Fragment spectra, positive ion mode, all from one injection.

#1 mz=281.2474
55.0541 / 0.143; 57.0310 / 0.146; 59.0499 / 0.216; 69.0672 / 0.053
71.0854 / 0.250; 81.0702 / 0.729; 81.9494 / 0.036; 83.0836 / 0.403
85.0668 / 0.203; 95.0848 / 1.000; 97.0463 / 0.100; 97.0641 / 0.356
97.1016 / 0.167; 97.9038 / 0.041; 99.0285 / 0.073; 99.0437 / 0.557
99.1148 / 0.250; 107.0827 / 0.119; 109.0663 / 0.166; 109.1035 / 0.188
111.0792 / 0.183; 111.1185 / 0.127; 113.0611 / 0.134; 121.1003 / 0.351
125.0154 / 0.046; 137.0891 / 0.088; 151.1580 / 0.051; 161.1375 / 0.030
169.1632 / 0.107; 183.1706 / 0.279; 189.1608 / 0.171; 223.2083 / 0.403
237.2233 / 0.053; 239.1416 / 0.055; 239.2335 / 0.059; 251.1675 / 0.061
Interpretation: Composition C18H33O2+; not identified further. Estimated probability 0.93. Retention 17.0 min.
Annotated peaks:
- m/z 55.0541 C4H7+
- m/z 59.0499 C3H7O+
- m/z 71.0854 C5H11+
- m/z 81.0702 C6H9+
- m/z 95.0848 C7H11+ loss of C11H22O2
- m/z 97.0641 C6H9O+ loss of C12H24O
- m/z 97.1016 C7H13+ loss of C11H20O2
- m/z 99.0437 C5H7O2+ loss of C13H26
- m/z 109.0663 C7H9O+ loss of C11H24O
- m/z 113.0611 C6H9O2+ loss of C12H24
- m/z 121.1003 C9H13+ loss of C9H20O2
- m/z 237.2233 C16H29O+ loss of C2H4O

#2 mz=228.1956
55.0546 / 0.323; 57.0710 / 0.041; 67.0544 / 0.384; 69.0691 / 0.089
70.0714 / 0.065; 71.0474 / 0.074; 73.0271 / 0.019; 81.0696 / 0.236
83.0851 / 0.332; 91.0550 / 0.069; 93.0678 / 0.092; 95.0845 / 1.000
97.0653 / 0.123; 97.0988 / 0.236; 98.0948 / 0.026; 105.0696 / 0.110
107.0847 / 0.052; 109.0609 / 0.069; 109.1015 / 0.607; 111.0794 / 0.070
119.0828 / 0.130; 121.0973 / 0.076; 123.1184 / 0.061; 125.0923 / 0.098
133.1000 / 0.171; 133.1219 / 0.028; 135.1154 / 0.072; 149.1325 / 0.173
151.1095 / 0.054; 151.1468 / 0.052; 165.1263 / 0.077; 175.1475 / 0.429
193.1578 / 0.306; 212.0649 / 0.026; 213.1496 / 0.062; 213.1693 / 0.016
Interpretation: Composition C13H26NO2+; not identified further. Estimated probability 1.00. Retention 13.3 min.
Annotated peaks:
- m/z 55.0546 C4H7+ loss of C9H19NO2
- m/z 57.0710 C4H9+ loss of C9H17NO2
- m/z 67.0544 C5H7+ loss of C8H19NO2
- m/z 69.0691 C5H9+ loss of C8H17NO2
- m/z 81.0696 C6H9+ loss of C7H17NO2
- m/z 83.0851 C6H11+ loss of C7H15NO2
- m/z 91.0550 C7H7+ loss of C6H19NO2
- m/z 95.0845 C7H11+ loss of C6H15NO2
- m/z 97.0653 C6H9O+ loss of C7H17NO
- m/z 105.0696 C8H9+ loss of C5H17NO2
- m/z 107.0847 C8H11+ loss of C5H15NO2
- m/z 109.1015 C8H13+ loss of C5H13NO2
- m/z 111.0794 C7H11O+ loss of C6H15NO
- m/z 149.1325 C11H17+ loss of C2H9NO2
- m/z 165.1263 C11H17O+ loss of C2H9NO
- m/z 175.1475 C13H19+ loss of 2 H2O + NH3
- m/z 193.1578 C13H21O+ loss of H2O + NH3

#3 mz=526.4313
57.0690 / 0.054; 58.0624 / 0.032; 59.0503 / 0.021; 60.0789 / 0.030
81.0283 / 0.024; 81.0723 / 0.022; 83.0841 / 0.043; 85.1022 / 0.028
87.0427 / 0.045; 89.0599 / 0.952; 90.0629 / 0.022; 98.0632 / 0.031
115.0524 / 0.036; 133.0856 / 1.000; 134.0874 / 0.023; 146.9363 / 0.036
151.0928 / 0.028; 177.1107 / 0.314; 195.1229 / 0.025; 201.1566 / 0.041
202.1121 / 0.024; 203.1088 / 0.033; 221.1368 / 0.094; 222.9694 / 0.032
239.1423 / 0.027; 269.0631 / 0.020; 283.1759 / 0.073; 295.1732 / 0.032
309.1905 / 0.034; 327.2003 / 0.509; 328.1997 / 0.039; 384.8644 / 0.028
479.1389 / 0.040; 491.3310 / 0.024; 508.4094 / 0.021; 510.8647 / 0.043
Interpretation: Likely formula C27H56O8 ([M+NH4]+, ion C27H60NO8+). Likely class: Organooxygen compounds. Estimated probability 0.96. Retention 17.6 min.
Annotated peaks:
- m/z 57.0690 C4H9+
- m/z 283.1759 C12H27O7+
- m/z 327.2003 C14H31O8+ loss of C13H29N
Ranked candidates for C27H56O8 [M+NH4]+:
- CCCCCCCCCCCCCOCCOCCOCCOCCOCCOCCOCCO 0.19
- CCCCCCCCCCCC(C)OCCOCCOCCOCCOCCOCCOCCO (in silico) 0.10
- not listed 0.71

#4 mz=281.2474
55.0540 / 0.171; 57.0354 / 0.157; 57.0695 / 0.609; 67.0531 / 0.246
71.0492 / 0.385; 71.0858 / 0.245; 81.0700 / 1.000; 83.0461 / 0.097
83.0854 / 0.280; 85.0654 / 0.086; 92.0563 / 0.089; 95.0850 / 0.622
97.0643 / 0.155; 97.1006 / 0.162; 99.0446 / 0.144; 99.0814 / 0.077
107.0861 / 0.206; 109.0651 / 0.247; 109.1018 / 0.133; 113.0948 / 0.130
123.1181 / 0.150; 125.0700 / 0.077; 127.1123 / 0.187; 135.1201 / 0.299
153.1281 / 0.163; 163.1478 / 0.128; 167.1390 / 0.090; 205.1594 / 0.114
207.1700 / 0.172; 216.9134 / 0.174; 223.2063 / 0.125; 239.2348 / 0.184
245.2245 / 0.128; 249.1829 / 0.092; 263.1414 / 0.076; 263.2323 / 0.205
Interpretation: Composition C18H33O2+; not identified further. Estimated probability 0.97. Retention 16.0 min.
Annotated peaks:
- m/z 55.0540 C4H7+
- m/z 57.0695 C4H9+
- m/z 67.0531 C5H7+
- m/z 71.0492 C4H7O+
- m/z 71.0858 C5H11+
- m/z 81.0700 C6H9+
- m/z 83.0854 C6H11+ loss of C12H22O2
- m/z 85.0654 C5H9O+ loss of C13H24O
- m/z 95.0850 C7H11+ loss of C11H22O2
- m/z 97.0643 C6H9O+ loss of C12H24O
- m/z 97.1006 C7H13+ loss of C11H20O2
- m/z 99.0446 C5H7O2+ loss of C13H26
- m/z 99.0814 C6H11O+ loss of C12H22O
- m/z 107.0861 C8H11+ loss of C10H22O2
- m/z 109.0651 C7H9O+ loss of C11H24O
- m/z 109.1018 C8H13+ loss of C10H20O2
- m/z 123.1181 C9H15+ loss of C9H18O2
- m/z 127.1123 C8H15O+ loss of C10H18O
- m/z 153.1281 C10H17O+ loss of C8H16O
- m/z 163.1478 C12H19+ loss of C6H14O2
- m/z 223.2063 C15H27O+ loss of C3H6O

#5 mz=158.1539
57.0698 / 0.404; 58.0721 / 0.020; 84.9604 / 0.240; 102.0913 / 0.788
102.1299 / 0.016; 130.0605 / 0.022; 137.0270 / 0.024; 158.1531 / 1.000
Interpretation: Likely formula C9H19NO ([M+H]+, ion C9H20NO+). Estimated probability 0.94. Retention 12.2 min.
Annotated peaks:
- m/z 57.0698 C4H9+ loss of C5H11NO
- m/z 102.0913 C5H12NO+ loss of C4H8
- m/z 158.1531 C9H20NO+ precursor

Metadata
Instrument: 6545 Q-TOF LC/MS
This injection: run type: blank
Dataset: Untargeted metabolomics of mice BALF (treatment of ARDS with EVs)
Keywords: BALF, Mouse, ARDS, Lung inflammation, Extracellular vesicles
